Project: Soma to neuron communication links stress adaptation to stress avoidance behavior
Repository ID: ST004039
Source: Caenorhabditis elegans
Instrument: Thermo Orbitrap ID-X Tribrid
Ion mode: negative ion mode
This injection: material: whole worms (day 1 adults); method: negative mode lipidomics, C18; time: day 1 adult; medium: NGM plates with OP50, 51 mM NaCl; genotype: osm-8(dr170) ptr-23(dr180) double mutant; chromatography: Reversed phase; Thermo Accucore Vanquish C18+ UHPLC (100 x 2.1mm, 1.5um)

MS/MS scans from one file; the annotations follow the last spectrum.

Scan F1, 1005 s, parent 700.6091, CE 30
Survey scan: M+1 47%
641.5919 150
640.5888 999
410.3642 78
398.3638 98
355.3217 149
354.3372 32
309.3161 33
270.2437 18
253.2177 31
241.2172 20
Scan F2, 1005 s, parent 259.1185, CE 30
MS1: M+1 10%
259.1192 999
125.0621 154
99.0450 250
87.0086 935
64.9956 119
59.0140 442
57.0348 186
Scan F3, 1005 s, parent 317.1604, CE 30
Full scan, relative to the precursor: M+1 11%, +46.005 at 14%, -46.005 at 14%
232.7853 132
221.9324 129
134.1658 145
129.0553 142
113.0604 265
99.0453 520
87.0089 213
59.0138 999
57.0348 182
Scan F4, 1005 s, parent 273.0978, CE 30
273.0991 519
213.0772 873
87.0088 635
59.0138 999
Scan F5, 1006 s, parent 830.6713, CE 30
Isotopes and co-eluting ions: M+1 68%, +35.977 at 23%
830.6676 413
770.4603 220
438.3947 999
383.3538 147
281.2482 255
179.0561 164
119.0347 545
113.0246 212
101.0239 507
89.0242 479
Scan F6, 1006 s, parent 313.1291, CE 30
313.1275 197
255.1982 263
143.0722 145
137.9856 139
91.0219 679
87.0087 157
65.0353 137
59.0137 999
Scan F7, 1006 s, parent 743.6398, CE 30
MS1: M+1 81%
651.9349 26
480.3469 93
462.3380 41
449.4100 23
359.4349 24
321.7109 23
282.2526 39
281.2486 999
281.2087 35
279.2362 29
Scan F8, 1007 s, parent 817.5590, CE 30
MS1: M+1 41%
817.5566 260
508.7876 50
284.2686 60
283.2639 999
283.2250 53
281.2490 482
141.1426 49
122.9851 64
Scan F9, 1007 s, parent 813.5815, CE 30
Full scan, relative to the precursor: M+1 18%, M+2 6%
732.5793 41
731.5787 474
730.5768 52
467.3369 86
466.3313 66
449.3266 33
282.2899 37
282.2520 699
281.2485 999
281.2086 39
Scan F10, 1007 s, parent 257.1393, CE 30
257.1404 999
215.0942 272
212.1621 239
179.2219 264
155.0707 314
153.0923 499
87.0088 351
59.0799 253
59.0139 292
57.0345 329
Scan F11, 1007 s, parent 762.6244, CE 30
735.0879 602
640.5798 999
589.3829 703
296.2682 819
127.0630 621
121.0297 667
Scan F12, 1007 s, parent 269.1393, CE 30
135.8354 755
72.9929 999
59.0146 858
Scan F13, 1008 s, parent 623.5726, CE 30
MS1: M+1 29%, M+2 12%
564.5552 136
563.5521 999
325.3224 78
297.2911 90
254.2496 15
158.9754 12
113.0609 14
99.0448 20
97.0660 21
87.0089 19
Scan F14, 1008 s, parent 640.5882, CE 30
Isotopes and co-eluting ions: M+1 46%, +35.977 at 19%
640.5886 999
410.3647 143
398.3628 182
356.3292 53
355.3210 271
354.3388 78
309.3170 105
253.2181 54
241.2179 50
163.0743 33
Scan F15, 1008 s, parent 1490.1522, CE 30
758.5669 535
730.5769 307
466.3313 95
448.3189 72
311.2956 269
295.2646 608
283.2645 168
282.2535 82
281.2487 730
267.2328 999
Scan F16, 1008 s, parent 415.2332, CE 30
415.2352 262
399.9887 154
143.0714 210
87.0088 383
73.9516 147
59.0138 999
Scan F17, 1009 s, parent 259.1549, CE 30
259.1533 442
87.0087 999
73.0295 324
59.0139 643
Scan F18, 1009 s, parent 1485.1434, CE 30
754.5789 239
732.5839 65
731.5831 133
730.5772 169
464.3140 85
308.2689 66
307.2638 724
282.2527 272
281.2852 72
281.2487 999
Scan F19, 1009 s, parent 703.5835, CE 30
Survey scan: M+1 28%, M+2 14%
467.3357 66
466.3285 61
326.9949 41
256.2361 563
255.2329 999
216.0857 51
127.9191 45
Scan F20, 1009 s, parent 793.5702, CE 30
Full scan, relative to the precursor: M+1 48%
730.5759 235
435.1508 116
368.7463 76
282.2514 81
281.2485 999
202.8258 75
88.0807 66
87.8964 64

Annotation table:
F1 (700.6091): [M+CH3COO]- of Cer 39:0;O4, C39H79NO5.
Peak assignments: 355.3217 C22H43O3-; 398.3638 C24H48NO3-; 410.3642 C25H48NO3-; 640.5888 C39H78NO5- (loss of C2H4O2)
F2 (259.1185): Ion formula C12H19O6-; adduct and structure open.
Peak assignments: 57.0348 C3H5O-; 59.0140 C2H3O2-; 87.0086 C3H3O3-; 99.0450 C5H7O2-; 259.1192 precursor
F3 (317.1604): Ion formula C15H25O7-; adduct and structure open.
Peak assignments: 57.0348 C3H5O-; 59.0138 C2H3O2-; 87.0089 C3H3O3-; 99.0453 C5H7O2-; 113.0604 C6H9O2-; 129.0553 C6H9O3-
F4 (273.0978): Ion formula C12H17O7-; adduct and structure open.
Peak assignments: 59.0138 C2H3O2-; 87.0088 C3H3O3-; 213.0772 C10H13O5- (loss of C2H4O2); 273.0991 precursor
F5 (830.6713): [M-H]- of HexCer 41:0;O4, C47H93NO10.
Peak assignments: 89.0242 C3H5O3-; 101.0239 C4H5O3-; 113.0246 C5H5O3-; 119.0347 C4H7O4-; 179.0561 C6H11O6-; 281.2482 C18H33O2-; 383.3538 C24H47O3-; 438.3947 C27H52NO3-; 830.6676 precursor
F6 (313.1291): Ion formula C15H21O7-; adduct and structure open. Another ion of the same compound would help confirm this.
Peak assignments: 59.0137 C2H3O2-; 87.0087 C3H3O3-; 143.0722 C7H11O3-; 313.1275 precursor
F7 (743.6398): No annotation.
F8 (817.5590): Unknown.
F9 (813.5815): Unassigned.
F10 (257.1393): Ion formula C13H21O5-; adduct and structure open.
Peak assignments: 57.0345 C3H5O-; 59.0139 C2H3O2-; 87.0088 C3H3O3-; 153.0923 C9H13O2-; 155.0707 C8H11O3-; 257.1404 precursor
F11 (762.6244): No confident match or formula.
F12 (269.1393): Ion formula C14H21O5-; adduct and structure open.
Peak assignments: 59.0146 C2H3O2-; 72.9929 C2HO3-
F13 (623.5726): Ion formula C38H75N2O4-; adduct and structure open.
Peak assignments: 297.2911 C18H37N2O-; 325.3224 C20H41N2O-; 563.5521 C36H71N2O2- (loss of C2H4O2)
F14 (640.5882): Ion formula C39H78NO5-; adduct and structure open.
Peak assignments: 241.2179 C15H29O2-; 253.2181 C16H29O2-; 309.3170 C21H41O-; 355.3210 C22H43O3-; 398.3628 C24H48NO3-; 410.3647 C25H48NO3-; 640.5886 precursor
F15 (1490.1522): No confident match or formula.
F16 (415.2332): Ion formula C21H35O8-; adduct and structure open.
Peak assignments: 59.0138 C2H3O2-; 87.0088 C3H3O3-; 143.0714 C7H11O3-; 415.2352 precursor
F17 (259.1549): Ion formula C13H23O5-; adduct and structure open.
Peak assignments: 59.0139 C2H3O2-; 73.0295 C3H5O2-; 87.0087 C3H3O3-; 259.1533 precursor
F18 (1485.1434): No annotation.
F19 (703.5835): No annotation.
F20 (793.5702): No annotation.
